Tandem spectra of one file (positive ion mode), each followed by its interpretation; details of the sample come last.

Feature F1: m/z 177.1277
strong (>30%): 177.1275 [C12H17O+ (precursor)]
medium (5-30%): 59.0500 [C3H7O+] 98.9847 159.1170 [C12H15+]
weak (<5%): 149.0234 149.0962 [C10H13O+] 131.0857 [C10H11+] 119.0858 [C9H11+] 117.0702 [C9H9+] 121.1015 [C9H13+] 91.0548 [C7H7+] 107.0859 [C8H11+] 93.0704 [C7H9+] 162.1040 79.0548 [C6H7+] 121.0650 [C8H9O+] 135.1169 [C10H15+] 95.0861 [C7H11+] 107.0495 [C7H7O+] 135.0805 [C9H11O+] 159.0806
Annotation: Ion formula C12H17O+; adduct and structure open. Observed at 687 s.

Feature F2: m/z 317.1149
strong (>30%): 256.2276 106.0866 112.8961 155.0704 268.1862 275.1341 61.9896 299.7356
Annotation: Unknown. Observed at 701 s.

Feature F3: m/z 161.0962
strong (>30%): 161.0962 [C11H13O+ (precursor)] 133.0650 [C9H9O+]
medium (5-30%): 119.0859 [C9H11+]
weak (<5%): 105.0704 [C8H9+] 133.1013 [C10H13+] 91.0548 [C7H7+] 143.0855 [C11H11+] 66.9844 117.0703
Annotation: Ion formula C11H13O+; adduct and structure open. Observed at 704 s.

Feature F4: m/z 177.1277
strong (>30%): 177.1275 [C12H17O+ (precursor)]
medium (5-30%): 59.0500 [C3H7O+] 98.9847 159.1170 [C12H15+]
weak (<5%): 149.0235 149.0962 [C10H13O+] 131.0858 [C10H11+] 119.0858 [C9H11+] 117.0702 [C9H9+] 162.1040 91.0548 [C7H7+] 159.0805 121.1013 [C9H13+] 135.0806 107.0861 95.0862 135.1169
Annotation: Ion formula C12H17O+; adduct and structure open. Observed at 721 s.

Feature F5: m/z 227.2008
strong (>30%): 69.0706 [C5H9+] 97.1017 [C7H13+] 83.0862 [C6H11+] 111.1172 [C8H15+] 55.0551 [C4H7+]
medium (5-30%): 57.0707 [C4H9+] 227.2007 [C14H27O2+ (precursor)] 125.1328 [C9H17+] 85.1018 [C6H13+] 71.0863 [C5H11+] 181.1952 [C13H25+] 95.0861 [C7H11+] 209.1901 [C14H25O+] 87.0810 [C5H11O+] 121.1015 [C9H13+] 109.1016 [C8H13+] 135.1171 191.1799 [C14H23+] 81.0705 [C6H9+] 67.0074 100.1126 153.1275 [C10H17O+]
Annotation: C14H27O2+; most likely C14H26O2 as [M+H]+. No structure assigned. Observed at 721 s.

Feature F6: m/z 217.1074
strong (>30%): 155.0704 [C8H11O3+] 173.0811 [C8H13O4+] 71.0863 [C5H11+] 57.0708 [C4H9+] 217.1073 [C10H17O5+ (precursor)] 111.0445 [C6H7O2+]
medium (5-30%): 105.0373 89.0426 89.0604 [C4H9O2+] 129.0548 [C6H9O3+] 101.0603 [C5H9O2+] 199.0966 [C10H15O4+] 83.0496 [C5H7O+] 55.0551 [C4H7+] 119.0859 [C9H11+]
weak (<5%): 83.0862 [C6H11+] 69.0706 85.0654 87.0270 175.0753
Annotation: Best ion formula, uncertain: C10H17O5+. Observed at 727 s.

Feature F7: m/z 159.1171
strong (>30%): 159.1170 [C12H15+ (precursor)] 131.0857 [C10H11+]
medium (5-30%): 117.0702 [C9H9+] 119.0859 [C9H11+]
weak (<5%): 91.0548 [C7H7+] 131.1181 105.0703 [C8H9+] 72.0451 144.0935 81.0705 114.0664
Annotation: Ion formula C12H15+; adduct and structure open. Observed at 731 s.

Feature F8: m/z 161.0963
strong (>30%): 161.0962 [C11H13O+ (precursor)] 133.0650 [C9H9O+]
medium (5-30%): 119.0859 [C9H11+]
weak (<5%): 105.0704 [C8H9+] 91.0548 [C7H7+] 133.1015 [C10H13+] 66.9917 143.0857 [C11H11+] 117.0703
Annotation: Ion formula C11H13O+; adduct and structure open. Observed at 737 s.

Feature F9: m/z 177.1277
strong (>30%): 177.1275 [C12H17O+ (precursor)]
medium (5-30%): 59.0500 [C3H7O+] 98.9846 159.1170 [C12H15+]
weak (<5%): 149.0234 149.0962 [C10H13O+] 131.0857 [C10H11+] 119.0858 [C9H11+] 117.0702 [C9H9+] 91.0547 [C7H7+] 162.1040 107.0860 [C8H11+] 121.1013 135.0804 135.1169
Annotation: Ion formula C12H17O+; adduct and structure open. Observed at 754 s.

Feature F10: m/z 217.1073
strong (>30%): 173.0810 [C8H13O4+] 71.0863 [C5H11+] 155.0704 [C8H11O3+] 57.0708 [C4H9+] 217.1073 [C10H17O5+ (precursor)] 111.0445 [C6H7O2+]
medium (5-30%): 105.0374 89.0426 89.0603 [C4H9O2+] 129.0549 [C6H9O3+] 199.0968 [C10H15O4+] 101.0602 [C5H9O2+] 83.0497 [C5H7O+] 55.0551 [C4H7+] 87.0269 85.0654 [C5H9O+]
weak (<5%): 69.0706
Annotation: Best ion formula, uncertain: C10H17O5+. Observed at 760 s.

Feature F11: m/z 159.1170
strong (>30%): 159.1171 [C12H15+ (precursor)] 131.0858 [C10H11+]
medium (5-30%): 117.0702 [C9H9+] 119.0859 [C9H11+] 91.0548 [C7H7+]
weak (<5%): 131.1181 114.0667 105.0703 [C8H9+]
Annotation: Ion formula C12H15+; adduct and structure open. May be an in-source fragment. Observed at 764 s.

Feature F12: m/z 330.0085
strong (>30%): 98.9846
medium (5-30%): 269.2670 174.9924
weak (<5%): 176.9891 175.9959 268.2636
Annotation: Unassigned. Observed at 764 s.

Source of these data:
Organism listed for the study: Bathymodiolus antarcticus|1684310
Instrument: Q Exactive
Preparation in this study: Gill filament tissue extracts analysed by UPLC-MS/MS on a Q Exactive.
Sample: material: gill filament
Dataset: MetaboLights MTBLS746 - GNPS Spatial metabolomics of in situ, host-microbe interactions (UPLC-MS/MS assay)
Tags: GNPS Metabolomics MetaboLights
MassIVE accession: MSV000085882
